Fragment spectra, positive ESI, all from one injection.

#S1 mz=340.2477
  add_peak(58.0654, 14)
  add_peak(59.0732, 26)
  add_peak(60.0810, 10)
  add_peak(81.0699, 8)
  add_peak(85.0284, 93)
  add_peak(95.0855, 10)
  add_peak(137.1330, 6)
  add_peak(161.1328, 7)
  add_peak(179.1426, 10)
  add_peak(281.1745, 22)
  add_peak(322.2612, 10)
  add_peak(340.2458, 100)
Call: Fragments are those of a acylcarnitine. Mass fits CAR 12:2, C19H33NO4, as [M+H]+. Retention time: 799 s.
Peak assignments: 58.0654 C3H8N+; 60.0810 C3H10N+; 81.0699 C6H9+; 85.0284 C4H5O2+; 95.0855 C7H11+; 137.1330 C10H17+; 161.1328 C12H17+; 179.1426 C12H19O+; 281.1745 C16H25O4+ (C3H9N lost); 340.2458 C19H34NO4+ (precursor)

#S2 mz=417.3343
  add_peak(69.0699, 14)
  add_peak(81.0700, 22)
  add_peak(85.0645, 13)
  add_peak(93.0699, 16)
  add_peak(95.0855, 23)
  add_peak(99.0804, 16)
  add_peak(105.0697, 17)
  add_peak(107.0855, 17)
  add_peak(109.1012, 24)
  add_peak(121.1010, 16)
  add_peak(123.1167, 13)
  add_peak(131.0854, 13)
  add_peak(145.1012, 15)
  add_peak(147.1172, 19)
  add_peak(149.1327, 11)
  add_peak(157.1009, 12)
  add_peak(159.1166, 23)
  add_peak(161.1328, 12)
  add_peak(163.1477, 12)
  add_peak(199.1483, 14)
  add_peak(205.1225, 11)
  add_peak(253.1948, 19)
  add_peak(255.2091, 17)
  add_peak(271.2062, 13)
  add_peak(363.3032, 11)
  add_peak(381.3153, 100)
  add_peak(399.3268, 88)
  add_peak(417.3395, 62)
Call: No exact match. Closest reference: a known compound, CC(C)CCCC(C)C1CCC2C3CC4OC45CC(O)CCC5(C)C3CCC12C ([M+H]+ 403.3571), shifted by +13.9793 (+O -H2). 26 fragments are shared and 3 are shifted. Likely C27H44O3, observed as [M+H]+. The formula is firmer than the structure. Retention time: 799 s.
Peak assignments: 69.0699 C5H9+; 81.0700 C6H9+; 85.0645 C5H9O+; 93.0699 C7H9+; 95.0855 C7H11+; 105.0697 C8H9+; 107.0855 C8H11+; 109.1012 C8H13+; 121.1010 C9H13+; 123.1167 C9H15+; 131.0854 C10H11+; 145.1012 C11H13+; 147.1172 C11H15+; 149.1327 C11H17+; 157.1009 C12H13+; 159.1166 C12H15+; 161.1328 C12H17+; 199.1483 C15H19+; 381.3153 C27H41O+ (2 H2O lost); 399.3268 C27H43O2+ (H2O lost); 417.3395 C27H45O3+ (precursor)

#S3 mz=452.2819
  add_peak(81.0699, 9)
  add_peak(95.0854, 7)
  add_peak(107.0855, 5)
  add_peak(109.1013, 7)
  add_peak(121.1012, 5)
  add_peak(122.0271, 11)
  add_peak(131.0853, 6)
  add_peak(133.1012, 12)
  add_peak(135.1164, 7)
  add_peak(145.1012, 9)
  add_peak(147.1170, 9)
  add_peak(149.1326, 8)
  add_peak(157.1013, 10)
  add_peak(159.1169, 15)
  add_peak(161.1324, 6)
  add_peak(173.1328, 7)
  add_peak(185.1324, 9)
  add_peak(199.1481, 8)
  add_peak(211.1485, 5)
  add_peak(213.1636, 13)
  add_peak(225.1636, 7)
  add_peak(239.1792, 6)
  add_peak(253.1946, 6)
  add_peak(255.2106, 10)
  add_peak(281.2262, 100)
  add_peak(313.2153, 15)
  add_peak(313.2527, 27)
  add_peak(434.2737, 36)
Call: Ion formula C25H42NO4S+; adduct and structure open. Class: Steroids and steroid derivatives. Retention time: 800 s.
Peak assignments: 81.0699 C6H9+; 95.0854 C7H11+; 107.0855 C8H11+; 109.1013 C8H13+; 121.1012 C9H13+; 122.0271 C3H8NO2S+; 131.0853 C10H11+; 133.1012 C10H13+; 135.1164 C10H15+; 145.1012 C11H13+; 147.1170 C11H15+; 149.1326 C11H17+; 157.1013 C12H13+; 159.1169 C12H15+; 161.1324 C12H17+; 173.1328 C13H17+; 185.1324 C14H17+; 199.1481 C15H19+; 211.1485 C16H19+; 213.1636 C16H21+; 225.1636 C17H21+; 239.1792 C18H23+; 253.1946 C19H25+; 255.2106 C19H27+; 281.2262 C21H29+; 313.2153 C21H29O2+; 313.2527 C22H33O+; 434.2737 C25H40NO3S+ (H2O lost)

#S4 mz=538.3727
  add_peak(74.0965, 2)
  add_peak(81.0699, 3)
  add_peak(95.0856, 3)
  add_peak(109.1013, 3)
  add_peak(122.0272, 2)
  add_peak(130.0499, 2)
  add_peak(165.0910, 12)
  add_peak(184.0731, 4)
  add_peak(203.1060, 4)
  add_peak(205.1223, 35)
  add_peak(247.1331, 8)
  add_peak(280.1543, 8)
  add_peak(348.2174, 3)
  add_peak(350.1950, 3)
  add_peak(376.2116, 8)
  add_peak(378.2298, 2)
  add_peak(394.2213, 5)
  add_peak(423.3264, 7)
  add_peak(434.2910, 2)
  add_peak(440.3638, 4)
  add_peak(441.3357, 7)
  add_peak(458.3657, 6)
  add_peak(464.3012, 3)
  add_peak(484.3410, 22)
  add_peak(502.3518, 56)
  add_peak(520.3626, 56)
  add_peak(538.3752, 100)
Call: Ion formula probably C30H52NO7+. Retention time: 801 s.
Peak assignments: 74.0965 C4H12N+; 81.0699 C6H9+; 95.0856 C7H11+; 109.1013 C8H13+; 130.0499 C5H8NO3+; 165.0910 C10H13O2+; 203.1060 C13H15O2+; 205.1223 C13H17O2+; 247.1331 C15H19O3+; 280.1543 C15H22NO4+; 348.2174 C20H30NO4+; 350.1950 C19H28NO5+; 394.2213 C21H32NO6+; 423.3264 C29H43O2+; 434.2910 C25H40NO5+; 441.3357 C29H45O3+ (CH7NO4 lost); 464.3012 C26H42NO6+ (C4H10O lost); 484.3410 C30H46NO4+ (3 H2O lost); 502.3518 C30H48NO5+ (2 H2O lost); 520.3626 C30H50NO6+ (H2O lost); 538.3752 C30H52NO7+ (precursor)

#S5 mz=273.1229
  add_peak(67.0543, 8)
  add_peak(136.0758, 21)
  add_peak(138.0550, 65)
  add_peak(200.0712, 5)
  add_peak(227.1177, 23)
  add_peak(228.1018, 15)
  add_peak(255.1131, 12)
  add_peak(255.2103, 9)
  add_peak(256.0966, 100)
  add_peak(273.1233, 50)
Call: Ion C15H17N2O3+, likely [M+H]+ of C15H16N2O3; structure open. Retention time: 802 s.
Peak assignments: 67.0543 C5H7+; 136.0758 C8H10NO+; 138.0550 C7H8NO2+; 200.0712 C12H10NO2+ (C3H7NO lost); 227.1177 C14H15N2O+ (CH2O2 lost); 228.1018 C14H14NO2+ (CH3NO lost); 255.1131 C15H15N2O2+ (H2O lost); 256.0966 C15H14NO3+ (NH3 lost); 273.1233 C15H17N2O3+ (precursor)

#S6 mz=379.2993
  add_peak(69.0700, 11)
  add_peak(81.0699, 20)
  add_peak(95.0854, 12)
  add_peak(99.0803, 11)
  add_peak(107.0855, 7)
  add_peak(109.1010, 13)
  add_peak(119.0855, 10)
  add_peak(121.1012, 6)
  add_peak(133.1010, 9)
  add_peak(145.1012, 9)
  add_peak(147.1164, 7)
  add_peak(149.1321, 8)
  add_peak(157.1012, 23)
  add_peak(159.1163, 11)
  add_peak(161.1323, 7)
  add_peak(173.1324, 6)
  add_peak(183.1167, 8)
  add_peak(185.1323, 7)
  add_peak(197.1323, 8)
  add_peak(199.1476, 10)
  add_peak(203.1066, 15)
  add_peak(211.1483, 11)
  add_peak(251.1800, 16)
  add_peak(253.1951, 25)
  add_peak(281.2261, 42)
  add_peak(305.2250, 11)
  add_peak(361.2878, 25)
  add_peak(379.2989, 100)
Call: Ion formula probably C27H39O+. Retention time: 803 s.
Peak assignments: 69.0700 C5H9+; 81.0699 C6H9+; 95.0854 C7H11+; 99.0803 C6H11O+; 107.0855 C8H11+; 109.1010 C8H13+; 119.0855 C9H11+; 121.1012 C9H13+; 133.1010 C10H13+; 145.1012 C11H13+; 147.1164 C11H15+; 149.1321 C11H17+; 157.1012 C12H13+; 159.1163 C12H15+; 161.1323 C12H17+; 173.1324 C13H17+; 183.1167 C14H15+; 185.1323 C14H17+; 197.1323 C15H17+; 199.1476 C15H19+; 211.1483 C16H19+; 251.1800 C19H23+; 253.1951 C19H25+; 281.2261 C21H29+ (C6H10O lost); 361.2878 C27H37+ (H2O lost); 379.2989 C27H39O+ (precursor)

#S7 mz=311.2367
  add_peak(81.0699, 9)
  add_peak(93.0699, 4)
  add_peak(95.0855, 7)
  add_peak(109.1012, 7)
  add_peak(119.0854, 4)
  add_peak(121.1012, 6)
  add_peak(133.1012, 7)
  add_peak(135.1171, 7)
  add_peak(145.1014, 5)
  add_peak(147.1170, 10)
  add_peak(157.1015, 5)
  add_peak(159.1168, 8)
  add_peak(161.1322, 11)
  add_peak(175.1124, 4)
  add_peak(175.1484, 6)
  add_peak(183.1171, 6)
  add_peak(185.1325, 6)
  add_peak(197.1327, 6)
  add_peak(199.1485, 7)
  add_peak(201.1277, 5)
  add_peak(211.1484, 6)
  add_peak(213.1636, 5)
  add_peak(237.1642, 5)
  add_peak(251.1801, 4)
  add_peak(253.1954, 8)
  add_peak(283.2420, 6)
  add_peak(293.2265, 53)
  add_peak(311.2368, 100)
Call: Ion formula C22H31O+; adduct and structure open. Class: Steroids and steroid derivatives. Retention time: 804 s.
Peak assignments: 81.0699 C6H9+; 93.0699 C7H9+; 95.0855 C7H11+; 109.1012 C8H13+; 119.0854 C9H11+; 121.1012 C9H13+; 133.1012 C10H13+; 135.1171 C10H15+; 145.1014 C11H13+; 147.1170 C11H15+; 157.1015 C12H13+; 159.1168 C12H15+; 161.1322 C12H17+; 175.1124 C12H15O+; 175.1484 C13H19+; 183.1171 C14H15+; 185.1325 C14H17+; 197.1327 C15H17+; 199.1485 C15H19+; 201.1277 C14H17O+; 211.1484 C16H19+; 213.1636 C16H21+ (C6H10O lost); 237.1642 C18H21+ (C4H10O lost); 251.1801 C19H23+ (C3H8O lost); 253.1954 C19H25+ (C3H6O lost); 283.2420 C21H31+ (CO lost); 293.2265 C22H29+ (H2O lost); 311.2368 C22H31O+ (precursor)
Possible structures for C22H32O2 [M+H-H2O]+ (probability): CC12CCC(O)CC1CCC1C2CCC23C=CCC(=O)C2CCC13 0.28; CC12CCC(O)CC1CCC1C2CCC23C(=O)C=CCC2CCC13 0.15; CC12CCC(O)CC1CCC1C2CCC23C=CC(=O)CC2CCC13 0.07; CC#CC1(O)CCC2C3CC=C4CC(O)CCC4(C)C3CCC21C 0.05; CC12CCC(O)CC1CCC1C2CCC23CC(=O)C=CC2CCC13 0.05; none of these 0.40

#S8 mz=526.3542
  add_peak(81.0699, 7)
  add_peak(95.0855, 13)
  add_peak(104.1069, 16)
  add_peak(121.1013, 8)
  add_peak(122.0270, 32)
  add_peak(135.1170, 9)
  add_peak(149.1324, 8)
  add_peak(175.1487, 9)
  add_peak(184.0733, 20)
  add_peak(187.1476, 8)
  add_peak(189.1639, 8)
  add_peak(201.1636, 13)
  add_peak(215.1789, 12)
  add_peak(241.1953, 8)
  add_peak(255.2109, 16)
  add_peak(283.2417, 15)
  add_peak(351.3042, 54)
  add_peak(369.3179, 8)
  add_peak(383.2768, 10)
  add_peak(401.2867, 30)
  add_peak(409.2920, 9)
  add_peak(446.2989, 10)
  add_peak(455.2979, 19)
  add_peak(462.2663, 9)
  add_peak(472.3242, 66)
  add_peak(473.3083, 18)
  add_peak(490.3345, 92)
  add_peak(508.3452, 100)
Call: Ion C29H52NO5S+, likely [M+H]+ of C29H51NO5S; structure open. Class: Steroids and steroid derivatives. Retention time: 805 s.
Peak assignments: 81.0699 C6H9+; 95.0855 C7H11+; 104.1069 C5H14NO+; 121.1013 C9H13+; 122.0270 C3H8NO2S+; 135.1170 C10H15+; 149.1324 C11H17+; 175.1487 C13H19+; 184.0733 C9H12O4+•; 187.1476 C14H19+; 189.1639 C14H21+; 201.1636 C15H21+; 215.1789 C16H23+; 241.1953 C18H25+; 255.2109 C19H27+; 283.2417 C21H31+; 351.3042 C26H39+; 369.3179 C23H45OS+; 383.2768 C26H39S+; 401.2867 C26H41OS+; 409.2920 C28H41S+; 455.2979 C29H43O2S+ (H9NO3 lost); 472.3242 C29H46NO2S+ (3 H2O lost); 473.3083 C29H45O3S+ (2 H2O + NH3 lost); 490.3345 C29H48NO3S+ (2 H2O lost); 508.3452 C29H50NO4S+ (H2O lost)

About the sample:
Source: Homo sapiens
This injection: material: meconium; method: LC-MS/MS positive, data-dependent MS2 setting IE1
Project: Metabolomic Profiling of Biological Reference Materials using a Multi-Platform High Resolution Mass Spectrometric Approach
Keywords: Metabolomics, Biofluid
